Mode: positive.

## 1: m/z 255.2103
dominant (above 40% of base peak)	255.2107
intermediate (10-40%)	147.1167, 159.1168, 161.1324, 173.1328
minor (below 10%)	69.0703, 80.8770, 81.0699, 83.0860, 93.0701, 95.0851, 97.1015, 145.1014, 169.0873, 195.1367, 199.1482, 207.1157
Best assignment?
Composition C19H27+; not identified further. Observed at 6.8 min.
Peak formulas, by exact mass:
- 255.2107 C19H27+ (precursor)
- 199.1482 C15H19+ (C4H8 lost)
- 173.1328 C13H17+ (C6H10 lost)
- 161.1324 C12H17+ (C7H10 lost)
- 159.1168 C12H15+ (C7H12 lost)
- 147.1167 C11H15+ (C8H12 lost)
- 145.1014 C11H13+ (C8H14 lost)
- 97.1015 C7H13+ (C12H14 lost)
- 95.0851 C7H11+ (C12H16 lost)
- 93.0701 C7H9+ (C12H18 lost)
- 83.0860 C6H11+ (C13H16 lost)
- 81.0699 C6H9+ (C13H18 lost)
- 69.0703 C5H9+ (C14H18 lost)

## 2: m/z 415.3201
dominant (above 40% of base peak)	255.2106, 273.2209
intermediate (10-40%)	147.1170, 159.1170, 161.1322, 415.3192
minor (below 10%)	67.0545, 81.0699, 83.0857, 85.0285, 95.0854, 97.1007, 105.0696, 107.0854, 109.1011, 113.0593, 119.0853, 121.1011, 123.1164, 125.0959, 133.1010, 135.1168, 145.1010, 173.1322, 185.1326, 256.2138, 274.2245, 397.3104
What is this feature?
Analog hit: Tigogenin | CC1CCC2(OC1)OC1CC3C4CCC5CC(O)CCC5(C)C4CCC3(C)C1C2C | [M+H]+ | delta -2.0157 | -H2. Formula C27H42O3, [M+H]+. Most simply two fewer hydrogens (one more ring or double bond), position undetermined. The formula is firmer than the structure. Observed at 6.8 min.
Peak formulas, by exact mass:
- 415.3192 C27H43O3+ (precursor)
- 273.2209 C19H29O+ (C8H14O2 lost)
- 255.2106 C19H27+ (C8H16O3 lost)
- 185.1326 C14H17+
- 173.1322 C13H17+
- 161.1322 C12H17+
- 159.1170 C12H15+
- 147.1170 C11H15+
- 145.1010 C11H13+
- 135.1168 C10H15+
- 133.1010 C10H13+
- 125.0959 C8H13O+
- 123.1164 C9H15+
- 121.1011 C9H13+
- 119.0853 C9H11+
- 109.1011 C8H13+
- 107.0854 C8H11+
- 105.0696 C8H9+
- 95.0854 C7H11+
- 83.0857 C6H11+
- 81.0699 C6H9+
- 67.0545 C5H7+

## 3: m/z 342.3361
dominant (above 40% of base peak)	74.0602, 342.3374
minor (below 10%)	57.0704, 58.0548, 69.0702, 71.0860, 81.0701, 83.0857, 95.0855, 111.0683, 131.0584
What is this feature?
Ion C21H44NO2+, likely [M+H]+ of C21H43NO2; structure open. Observed at 6.9 min.
Peak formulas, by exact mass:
- 342.3374 C21H44NO2+ (precursor)
- 95.0855 C7H11+
- 83.0857 C6H11+
- 81.0701 C6H9+
- 74.0602 C3H8NO+
- 71.0860 C5H11+
- 69.0702 C5H9+
- 57.0704 C4H9+

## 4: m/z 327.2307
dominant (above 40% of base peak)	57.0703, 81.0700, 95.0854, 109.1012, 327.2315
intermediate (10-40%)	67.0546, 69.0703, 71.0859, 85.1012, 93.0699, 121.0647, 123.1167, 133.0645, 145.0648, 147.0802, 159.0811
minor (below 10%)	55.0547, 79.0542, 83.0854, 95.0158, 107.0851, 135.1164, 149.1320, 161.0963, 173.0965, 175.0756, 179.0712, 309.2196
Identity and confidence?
Composition C22H31O2+; not identified further. Observed at 6.9 min.
Peak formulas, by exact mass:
- 327.2315 C22H31O2+ (precursor)
- 175.0756 C11H11O2+ (C11H20 lost)
- 173.0965 C12H13O+ (C10H18O lost)
- 161.0963 C11H13O+ (C11H18O lost)
- 159.0811 C11H11O+ (C11H20O lost)
- 149.1320 C11H17+ (C11H14O2 lost)
- 147.0802 C10H11O+ (C12H20O lost)
- 145.0648 C10H9O+ (C12H22O lost)
- 135.1164 C10H15+ (C12H16O2 lost)
- 133.0645 C9H9O+ (C13H22O lost)
- 123.1167 C9H15+
- 121.0647 C8H9O+
- 109.1012 C8H13+
- 107.0851 C8H11+
- 95.0854 C7H11+
- 93.0699 C7H9+
- 85.1012 C6H13+
- 83.0854 C6H11+
- 81.0700 C6H9+
- 79.0542 C6H7+
- 71.0859 C5H11+
- 69.0703 C5H9+
- 67.0546 C5H7+
- 57.0703 C4H9+
- 55.0547 C4H7+

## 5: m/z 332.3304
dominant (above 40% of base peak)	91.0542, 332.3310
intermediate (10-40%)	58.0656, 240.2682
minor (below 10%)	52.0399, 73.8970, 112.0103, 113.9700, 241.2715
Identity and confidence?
Composition C23H42N+; not identified further. Class: Benzene and substituted derivatives. Observed at 6.9 min.
Peak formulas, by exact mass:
- 332.3310 C23H42N+ (precursor)
- 240.2682 C16H34N+ (C7H8 lost)
- 91.0542 C7H7+
- 58.0656 C3H8N+

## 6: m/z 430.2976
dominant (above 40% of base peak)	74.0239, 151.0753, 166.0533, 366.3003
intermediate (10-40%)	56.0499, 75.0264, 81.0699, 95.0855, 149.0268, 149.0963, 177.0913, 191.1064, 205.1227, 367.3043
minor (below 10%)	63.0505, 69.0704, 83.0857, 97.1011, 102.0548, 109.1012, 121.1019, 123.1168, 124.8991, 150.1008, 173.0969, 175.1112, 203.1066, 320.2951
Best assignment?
Ion C23H44NO4S+, likely [M+H]+ of C23H43NO4S; structure open. Observed at 6.9 min.
Peak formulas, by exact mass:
- 366.3003 C22H40NO3+ (CH4OS lost)
- 320.2951 C21H38NO+ (C2H6O3S lost)
- 205.1227 C13H17O2+
- 191.1064 C12H15O2+
- 177.0913 C11H13O2+
- 175.1112 C12H15O+
- 166.0533 C5H12NO3S+
- 151.0753 C9H11O2+
- 149.0963 C10H13O+
- 149.0268 C5H9O3S+
- 102.0548 C4H8NO2+
- 97.1011 C7H13+
- 95.0855 C7H11+
- 83.0857 C6H11+
- 81.0699 C6H9+
- 75.0264 C3H7S+
- 74.0239 C2H4NO2+
- 69.0704 C5H9+
- 56.0499 C3H6N+

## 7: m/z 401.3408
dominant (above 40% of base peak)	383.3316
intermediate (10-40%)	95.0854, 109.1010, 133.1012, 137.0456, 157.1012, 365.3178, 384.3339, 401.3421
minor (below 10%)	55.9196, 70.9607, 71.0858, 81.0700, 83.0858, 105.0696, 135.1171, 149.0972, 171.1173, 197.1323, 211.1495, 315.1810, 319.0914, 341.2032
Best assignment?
Composition C27H45O2+; not identified further. Observed at 6.9 min.
Peak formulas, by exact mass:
- 401.3421 C27H45O2+ (precursor)
- 383.3316 C27H43O+ (H2O lost)
- 197.1323 C15H17+
- 171.1173 C13H15+
- 157.1012 C12H13+
- 135.1171 C10H15+
- 133.1012 C10H13+
- 109.1010 C8H13+
- 105.0696 C8H9+
- 95.0854 C7H11+
- 83.0858 C6H11+
- 81.0700 C6H9+
- 71.0858 C5H11+

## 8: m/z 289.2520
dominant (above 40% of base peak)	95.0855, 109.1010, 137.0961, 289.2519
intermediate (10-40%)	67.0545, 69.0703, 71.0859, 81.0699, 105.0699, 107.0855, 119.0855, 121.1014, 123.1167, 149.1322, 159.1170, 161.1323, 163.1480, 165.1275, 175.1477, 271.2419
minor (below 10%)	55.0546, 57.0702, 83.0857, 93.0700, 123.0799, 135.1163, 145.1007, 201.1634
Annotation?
Composition C20H33O+; not identified further. Observed at 6.9 min.
Peak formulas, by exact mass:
- 289.2519 C20H33O+ (precursor)
- 271.2419 C20H31+ (H2O lost)
- 201.1634 C15H21+ (C5H12O lost)
- 175.1477 C13H19+ (C7H14O lost)
- 165.1275 C11H17O+ (C9H16 lost)
- 163.1480 C12H19+ (C8H14O lost)
- 161.1323 C12H17+ (C8H16O lost)
- 159.1170 C12H15+ (C8H18O lost)
- 149.1322 C11H17+ (C9H16O lost)
- 145.1007 C11H13+ (C9H20O lost)
- 137.0961 C9H13O+ (C11H20 lost)
- 135.1163 C10H15+ (C10H18O lost)
- 123.1167 C9H15+ (C11H18O lost)
- 123.0799 C8H11O+ (C12H22 lost)
- 121.1014 C9H13+ (C11H20O lost)
- 119.0855 C9H11+ (C11H22O lost)
- 109.1010 C8H13+ (C12H20O lost)
- 107.0855 C8H11+ (C12H22O lost)
- 105.0699 C8H9+ (C12H24O lost)
- 95.0855 C7H11+ (C13H22O lost)
- 93.0700 C7H9+ (C13H24O lost)
- 83.0857 C6H11+
- 81.0699 C6H9+
- 71.0859 C5H11+
- 69.0703 C5H9+
- 67.0545 C5H7+
- 57.0702 C4H9+
- 55.0546 C4H7+

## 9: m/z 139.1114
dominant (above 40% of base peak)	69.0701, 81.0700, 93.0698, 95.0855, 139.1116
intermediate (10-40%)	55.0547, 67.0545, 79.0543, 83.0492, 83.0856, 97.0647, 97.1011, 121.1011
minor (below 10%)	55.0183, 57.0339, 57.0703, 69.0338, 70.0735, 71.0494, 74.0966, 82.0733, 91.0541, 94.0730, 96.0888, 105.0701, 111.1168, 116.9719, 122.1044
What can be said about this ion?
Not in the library, but it fragments like Perillaldehyde (C=C(C)C1CC=C(C=O)CC1) offset by -12.0000 = -C. Likely C9H14O, observed as [M+H]+. Treat the relationship as a lead only. Observed at 7.0 min.
Peak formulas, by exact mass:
- 139.1116 C9H15O+ (precursor)
- 121.1011 C9H13+ (H2O lost)
- 111.1168 C8H15+ (CO lost)
- 105.0701 C8H9+ (CH6O lost)
- 97.1011 C7H13+ (C2H2O lost)
- 97.0647 C6H9O+ (C3H6 lost)
- 95.0855 C7H11+ (C2H4O lost)
- 93.0698 C7H9+ (C2H6O lost)
- 91.0541 C7H7+ (C2H8O lost)
- 83.0856 C6H11+ (C3H4O lost)
- 83.0492 C5H7O+ (C4H8 lost)
- 81.0700 C6H9+ (C3H6O lost)
- 79.0543 C6H7+ (C3H8O lost)
- 71.0494 C4H7O+ (C5H8 lost)
- 69.0701 C5H9+ (C4H6O lost)
- 69.0338 C4H5O+ (C5H10 lost)
- 67.0545 C5H7+ (C4H8O lost)
- 57.0703 C4H9+ (C5H6O lost)
- 57.0339 C3H5O+ (C6H10 lost)
- 55.0547 C4H7+ (C5H8O lost)
- 55.0183 C3H3O+ (C6H12 lost)

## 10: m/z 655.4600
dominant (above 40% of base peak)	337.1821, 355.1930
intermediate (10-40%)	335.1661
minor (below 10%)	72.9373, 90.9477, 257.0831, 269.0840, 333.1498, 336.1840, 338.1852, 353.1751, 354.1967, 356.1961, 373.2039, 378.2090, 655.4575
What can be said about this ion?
Unknown. Observed at 7.0 min.

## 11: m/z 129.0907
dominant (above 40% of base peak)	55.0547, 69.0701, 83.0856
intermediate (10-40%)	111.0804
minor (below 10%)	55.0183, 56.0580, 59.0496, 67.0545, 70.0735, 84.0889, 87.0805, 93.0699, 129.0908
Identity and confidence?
Ion C7H13O2+, likely [M+H]+ of C7H12O2; structure open. Observed at 7.0 min.
Structure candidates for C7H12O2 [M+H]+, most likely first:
- CCC1CCCC(=O)O1 0.04
- 4-butan-2-yloxetan-2-one, CCC(C)C1CC(=O)O1 0.04
- CC1CCC(=O)OC1C 0.04
- something else 0.88
Peak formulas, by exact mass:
- 129.0908 C7H13O2+ (precursor)
- 111.0804 C7H11O+ (H2O lost)
- 83.0856 C6H11+ (CH2O2 lost)
- 69.0701 C5H9+ (C2H4O2 lost)
- 55.0547 C4H7+ (C3H6O2 lost)
- 55.0183 C3H3O+ (C4H10O lost)

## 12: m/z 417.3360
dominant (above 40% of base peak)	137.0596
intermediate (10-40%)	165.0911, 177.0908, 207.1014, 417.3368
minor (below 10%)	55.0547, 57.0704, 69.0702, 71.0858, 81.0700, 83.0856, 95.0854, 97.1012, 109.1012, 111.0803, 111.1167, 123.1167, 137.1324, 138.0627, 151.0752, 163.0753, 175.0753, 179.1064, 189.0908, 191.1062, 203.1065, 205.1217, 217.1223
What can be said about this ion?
Composition C27H45O3+; not identified further. Observed at 7.0 min.
Peak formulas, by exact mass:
- 417.3368 C27H45O3+ (precursor)
- 217.1223 C14H17O2+
- 207.1014 C12H15O3+
- 203.1065 C13H15O2+
- 191.1062 C12H15O2+
- 189.0908 C12H13O2+
- 177.0908 C11H13O2+
- 165.0911 C10H13O2+
- 163.0753 C10H11O2+
- 137.0596 C8H9O2+
- 109.1012 C8H13+
- 97.1012 C7H13+
- 95.0854 C7H11+
- 83.0856 C6H11+
- 81.0700 C6H9+
- 69.0702 C5H9+

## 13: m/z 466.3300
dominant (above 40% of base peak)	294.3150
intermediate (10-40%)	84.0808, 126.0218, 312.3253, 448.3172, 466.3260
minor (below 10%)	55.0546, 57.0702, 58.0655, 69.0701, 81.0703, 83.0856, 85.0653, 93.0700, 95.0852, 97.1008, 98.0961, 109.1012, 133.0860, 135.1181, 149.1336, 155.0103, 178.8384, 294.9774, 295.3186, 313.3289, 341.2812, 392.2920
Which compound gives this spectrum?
Ion C23H49NO6P+, likely [M+H]+ of C23H48NO6P; structure open. Observed at 7.0 min.
Structure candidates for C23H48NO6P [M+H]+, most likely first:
- CCCCCCCCC=CCCCCCCCCNCCOP(=O)(O)OCC(O)CO (in silico) 0.15
- something else 0.85
Peak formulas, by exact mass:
- 466.3260 C23H49NO6P+ (precursor)
- 448.3172 C23H47NO5P+ (H2O lost)
- 312.3253 C20H42NO+ (C3H7O5P lost)
- 294.3150 C20H40N+ (C3H9O6P lost)
- 84.0808 C5H10N+

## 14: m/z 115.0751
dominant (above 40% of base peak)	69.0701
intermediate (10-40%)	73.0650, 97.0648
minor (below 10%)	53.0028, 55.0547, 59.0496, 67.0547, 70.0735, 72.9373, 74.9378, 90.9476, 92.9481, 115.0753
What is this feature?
Ion C6H11O2+, likely [M+H]+ of C6H10O2; structure open. Class: Lactones. Observed at 7.0 min.
Peak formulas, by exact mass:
- 115.0753 C6H11O2+ (precursor)
- 97.0648 C6H9O+ (H2O lost)
- 73.0650 C4H9O+ (C2H2O lost)
- 69.0701 C5H9+ (CH2O2 lost)
- 55.0547 C4H7+ (C2H4O2 lost)

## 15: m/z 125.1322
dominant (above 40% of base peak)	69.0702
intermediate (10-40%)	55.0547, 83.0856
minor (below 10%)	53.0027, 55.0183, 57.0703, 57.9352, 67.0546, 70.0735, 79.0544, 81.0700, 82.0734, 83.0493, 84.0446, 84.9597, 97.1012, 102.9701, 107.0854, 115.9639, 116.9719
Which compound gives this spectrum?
Composition C9H17+; not identified further. Observed at 7.2 min.
Peak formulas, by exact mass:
- 83.0856 C6H11+ (C3H6 lost)
- 81.0700 C6H9+ (C3H8 lost)
- 69.0702 C5H9+ (C4H8 lost)
- 57.0703 C4H9+ (C5H8 lost)
- 55.0547 C4H7+ (C5H10 lost)

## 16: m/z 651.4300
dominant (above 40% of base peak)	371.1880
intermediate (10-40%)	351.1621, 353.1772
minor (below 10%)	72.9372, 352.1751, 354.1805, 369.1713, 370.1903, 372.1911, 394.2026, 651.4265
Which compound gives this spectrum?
Not annotated. Observed at 7.2 min.

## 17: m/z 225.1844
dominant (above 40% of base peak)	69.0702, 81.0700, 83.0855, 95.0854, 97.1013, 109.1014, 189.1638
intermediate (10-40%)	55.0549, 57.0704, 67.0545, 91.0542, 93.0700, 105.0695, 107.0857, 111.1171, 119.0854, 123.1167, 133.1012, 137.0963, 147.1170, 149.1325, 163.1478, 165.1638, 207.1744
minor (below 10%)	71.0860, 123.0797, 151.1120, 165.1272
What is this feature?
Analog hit: 12-Hydroxy lauric acid | O=C(O)CCCCCCCCCCCO | [M+H-H2O]+ | delta +26.0157 | +C2H2. That gives C14H25O2+. Probably C2H2 more (two carbons and a double bond); the site is not known. The link is tentative. Observed at 7.2 min.
Peak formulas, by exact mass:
- 207.1744 C14H23O+ (H2O lost)
- 189.1638 C14H21+ (2 H2O lost)
- 165.1638 C12H21+ (C2H4O2 lost)
- 165.1272 C11H17O+ (C3H8O lost)
- 163.1478 C12H19+ (C2H6O2 lost)
- 151.1120 C10H15O+ (C4H10O lost)
- 149.1325 C11H17+ (C3H8O2 lost)
- 147.1170 C11H15+ (C3H10O2 lost)
- 137.0963 C9H13O+ (C5H12O lost)
- 123.1167 C9H15+ (C5H10O2 lost)
- 123.0797 C8H11O+ (C6H14O lost)
- 119.0854 C9H11+ (C5H14O2 lost)
- 111.1171 C8H15+ (C6H10O2 lost)
- 109.1014 C8H13+ (C6H12O2 lost)
- 107.0857 C8H11+ (C6H14O2 lost)
- 105.0695 C8H9+ (C6H16O2 lost)
- 97.1013 C7H13+ (C7H12O2 lost)
- 95.0854 C7H11+ (C7H14O2 lost)
- 93.0700 C7H9+ (C7H16O2 lost)
- 83.0855 C6H11+ (C8H14O2 lost)
- 81.0700 C6H9+ (C8H16O2 lost)
- 71.0860 C5H11+ (C9H14O2 lost)
- 69.0702 C5H9+ (C9H16O2 lost)
- 67.0545 C5H7+ (C9H18O2 lost)
- 57.0704 C4H9+ (C10H16O2 lost)
- 55.0549 C4H7+ (C10H18O2 lost)

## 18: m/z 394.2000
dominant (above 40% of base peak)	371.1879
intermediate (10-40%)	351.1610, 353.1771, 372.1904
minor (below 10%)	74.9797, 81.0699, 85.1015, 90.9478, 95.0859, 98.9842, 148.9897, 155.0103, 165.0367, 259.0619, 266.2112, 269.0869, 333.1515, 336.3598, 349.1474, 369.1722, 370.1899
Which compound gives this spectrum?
Unassigned. Observed at 7.2 min.

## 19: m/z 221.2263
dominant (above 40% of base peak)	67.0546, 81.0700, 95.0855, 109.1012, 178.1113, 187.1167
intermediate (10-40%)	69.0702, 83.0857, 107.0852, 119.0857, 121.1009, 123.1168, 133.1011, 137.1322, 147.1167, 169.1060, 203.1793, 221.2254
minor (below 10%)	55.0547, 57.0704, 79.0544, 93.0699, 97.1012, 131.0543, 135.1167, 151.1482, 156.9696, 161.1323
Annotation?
Composition C16H29+; not identified further. Observed at 7.2 min.
Peak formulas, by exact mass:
- 221.2254 C16H29+ (precursor)
- 151.1482 C11H19+ (C5H10 lost)
- 137.1322 C10H17+ (C6H12 lost)
- 135.1167 C10H15+ (C6H14 lost)
- 123.1168 C9H15+ (C7H14 lost)
- 121.1009 C9H13+ (C7H16 lost)
- 109.1012 C8H13+ (C8H16 lost)
- 107.0852 C8H11+ (C8H18 lost)
- 97.1012 C7H13+ (C9H16 lost)
- 95.0855 C7H11+ (C9H18 lost)
- 93.0699 C7H9+ (C9H20 lost)
- 83.0857 C6H11+ (C10H18 lost)
- 81.0700 C6H9+ (C10H20 lost)
- 79.0544 C6H7+ (C10H22 lost)
- 69.0702 C5H9+ (C11H20 lost)
- 67.0546 C5H7+ (C11H22 lost)
- 57.0704 C4H9+ (C12H20 lost)
- 55.0547 C4H7+ (C12H22 lost)

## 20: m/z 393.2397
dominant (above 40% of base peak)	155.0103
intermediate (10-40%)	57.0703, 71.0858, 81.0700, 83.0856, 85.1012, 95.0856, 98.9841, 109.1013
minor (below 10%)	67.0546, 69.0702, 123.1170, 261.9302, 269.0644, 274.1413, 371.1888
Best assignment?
Composition C19H38O6P+; not identified further. Observed at 7.3 min.
Structure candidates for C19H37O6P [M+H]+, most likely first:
- CPA(16:0/0:0), CCCCCCCCCCCCCCCC(=O)OCC1COP(=O)(O)O1 0.30
- something else 0.70
Peak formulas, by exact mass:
- 155.0103 C3H8O5P+
- 123.1170 C9H15+
- 109.1013 C8H13+
- 98.9841 H4O4P+
- 95.0856 C7H11+
- 85.1012 C6H13+
- 83.0856 C6H11+
- 81.0700 C6H9+
- 71.0858 C5H11+
- 69.0702 C5H9+
- 67.0546 C5H7+
- 57.0703 C4H9+

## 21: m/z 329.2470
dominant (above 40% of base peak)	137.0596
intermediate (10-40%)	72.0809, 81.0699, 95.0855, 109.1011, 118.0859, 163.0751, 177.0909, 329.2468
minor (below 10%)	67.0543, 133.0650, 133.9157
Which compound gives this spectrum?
Composition C22H33O2+; not identified further. Observed at 7.3 min.
Structure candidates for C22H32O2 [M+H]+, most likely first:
- C=CCC=CCC=CCCCCCCCc1cc(O)c(C)c(O)c1 0.06
- CC(C)=CCCC(C)=CCCC1(C)CCc2c(O)cc(C)cc2O1 0.05
- Grifolin, CC(C)=CCCC(C)=CCCC(C)=CCc1c(O)cc(C)cc1O 0.04
- Neogrifolin, CC(C)=CCCC(C)=CCCC(C)=CCc1c(C)cc(O)cc1O 0.03
- something else 0.82
Peak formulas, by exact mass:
- 329.2468 C22H33O2+ (precursor)
- 177.0909 C11H13O2+ (C11H20 lost)
- 163.0751 C10H11O2+ (C12H22 lost)
- 137.0596 C8H9O2+ (C14H24 lost)
- 133.0650 C9H9O+ (C13H24O lost)
- 109.1011 C8H13+
- 95.0855 C7H11+
- 81.0699 C6H9+
- 67.0543 C5H7+

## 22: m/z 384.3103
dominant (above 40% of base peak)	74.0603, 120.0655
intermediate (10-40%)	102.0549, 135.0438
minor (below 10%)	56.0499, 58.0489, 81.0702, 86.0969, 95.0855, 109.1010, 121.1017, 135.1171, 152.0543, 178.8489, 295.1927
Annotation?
C22H41NO4, [M+H]+: FA 18:1 amide of threonine or an isomer (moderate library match). Alternative with the same formula: FA 18:1 amide of homoserine. Observed at 7.3 min.
Peak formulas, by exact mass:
- 135.1171 C10H15+
- 121.1017 C9H13+
- 120.0655 C4H10NO3+
- 109.1010 C8H13+
- 102.0549 C4H8NO2+
- 95.0855 C7H11+
- 81.0702 C6H9+
- 74.0603 C3H8NO+
- 56.0499 C3H6N+

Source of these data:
Source: Homo sapiens
Mass spectrometer: Q Exactive
Sample: method: C18 reverse phase, positive mode, Q Exactive; material: stool; treatment: sleep restriction/sleep loss; extract: ethanol-water (9:1); time: visit 2
Title: ONR Primary - Stool
Tags: metabolomics, GNPS, Humans, Sleep
